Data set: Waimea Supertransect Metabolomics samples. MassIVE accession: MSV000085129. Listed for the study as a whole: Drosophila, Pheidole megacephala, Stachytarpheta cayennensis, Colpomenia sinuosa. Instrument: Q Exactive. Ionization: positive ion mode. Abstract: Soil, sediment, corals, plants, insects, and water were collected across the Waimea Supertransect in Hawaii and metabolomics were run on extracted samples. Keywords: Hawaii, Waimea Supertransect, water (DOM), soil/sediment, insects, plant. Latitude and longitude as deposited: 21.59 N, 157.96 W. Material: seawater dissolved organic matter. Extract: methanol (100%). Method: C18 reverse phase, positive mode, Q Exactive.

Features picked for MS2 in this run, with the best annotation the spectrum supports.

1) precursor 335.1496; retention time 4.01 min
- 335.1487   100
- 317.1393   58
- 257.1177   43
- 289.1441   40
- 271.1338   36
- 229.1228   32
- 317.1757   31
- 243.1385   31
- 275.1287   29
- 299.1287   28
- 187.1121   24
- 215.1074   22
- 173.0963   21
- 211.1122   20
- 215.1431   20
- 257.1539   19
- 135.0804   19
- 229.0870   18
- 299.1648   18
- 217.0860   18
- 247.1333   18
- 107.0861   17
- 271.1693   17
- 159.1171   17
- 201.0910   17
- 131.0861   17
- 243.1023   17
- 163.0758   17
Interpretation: Composition C18H23O6+; not identified further.
Peaks: 335.1487 C18H23O6+ precursor; 317.1393 C18H21O5+ loss of H2O; 299.1287 C18H19O4+ loss of 2 H2O; 289.1441 C17H21O4+ loss of CH2O2; 275.1287 C16H19O4+ loss of C2H4O2; 271.1338 C17H19O3+ loss of CH2O2 + H2O; 257.1539 C17H21O2+ loss of CH2O4; 257.1177 C16H17O3+ loss of C2H6O3; 247.1333 C15H19O3+ loss of C3H4O3; 243.1385 C16H19O2+ loss of C2H4O4; 243.1023 C15H15O3+ loss of C3H8O3; 229.1228 C15H17O2+; 229.0870 C14H13O3+; 217.0860 C13H13O3+; 215.1431 C15H19O+; 215.1074 C14H15O2+; 211.1122 C15H15O+; 201.0910 C13H13O2+; 187.1121 C13H15O+; 173.0963 C12H13O+; 163.0758 C10H11O2+; 159.1171 C12H15+; 135.0804 C9H11O+; 131.0861 C10H11+; 107.0861 C8H11+

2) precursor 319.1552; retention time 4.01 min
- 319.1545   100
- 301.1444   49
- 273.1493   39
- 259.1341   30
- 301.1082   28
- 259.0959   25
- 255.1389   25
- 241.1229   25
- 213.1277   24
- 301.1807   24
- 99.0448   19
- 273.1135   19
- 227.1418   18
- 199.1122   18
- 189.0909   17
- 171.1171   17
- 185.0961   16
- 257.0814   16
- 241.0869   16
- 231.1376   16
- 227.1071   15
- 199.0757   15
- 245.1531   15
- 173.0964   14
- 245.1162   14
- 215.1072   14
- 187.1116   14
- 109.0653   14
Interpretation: Composition C18H23O5+; not identified further.
Peaks: 319.1545 C18H23O5+ precursor; 301.1444 C18H21O4+ loss of H2O; 273.1493 C17H21O3+ loss of CH2O2; 273.1135 C16H17O4+ loss of C2H6O; 259.1341 C16H19O3+ loss of C2H4O2; 257.0814 C15H13O4+ loss of C3H10O; 255.1389 C17H19O2+ loss of CH2O2 + H2O; 241.1229 C16H17O2+ loss of C2H6O3; 241.0869 C15H13O3+ loss of C3H10O2; 227.1071 C15H15O2+ loss of C3H8O3; 215.1072 C14H15O2+; 213.1277 C15H17O+; 199.1122 C14H15O+; 199.0757 C13H11O2+; 189.0909 C12H13O2+; 187.1116 C13H15O+; 185.0961 C13H13O+; 173.0964 C12H13O+; 171.1171 C13H15+; 109.0653 C7H9O+; 99.0448 C5H7O2+

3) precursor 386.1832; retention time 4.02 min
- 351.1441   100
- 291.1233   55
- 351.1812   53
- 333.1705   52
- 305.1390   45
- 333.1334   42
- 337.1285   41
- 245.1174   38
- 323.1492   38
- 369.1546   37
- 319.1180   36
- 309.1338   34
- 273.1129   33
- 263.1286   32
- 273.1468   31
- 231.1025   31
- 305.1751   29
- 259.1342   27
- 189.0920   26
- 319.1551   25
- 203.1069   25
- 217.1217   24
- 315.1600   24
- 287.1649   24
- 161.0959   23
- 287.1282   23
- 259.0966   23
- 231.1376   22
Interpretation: C18H28NO8+; most likely C18H24O8 as [M+NH4]+. No structure assigned.
Peaks: 369.1546 C18H25O8+ loss of NH3; 351.1441 C18H23O7+ loss of H2O + NH3; 337.1285 C17H21O7+ loss of CH7NO; 333.1334 C18H21O6+ loss of 2 H2O + NH3; 323.1492 C17H23O6+ loss of CH5NO2; 319.1180 C17H19O6+ loss of CH9NO2; 309.1338 C16H21O6+ loss of C2H7NO2; 305.1390 C17H21O5+ loss of CH7NO3; 291.1233 C16H19O5+ loss of C2H9NO3; 287.1282 C17H19O4+ loss of CH9NO4; 273.1129 C16H17O4+; 263.1286 C15H19O4+; 259.1342 C16H19O3+; 259.0966 C15H15O4+; 245.1174 C15H17O3+; 203.1069 C13H15O2+; 189.0920 C12H13O2+; 161.0959 C11H13O+
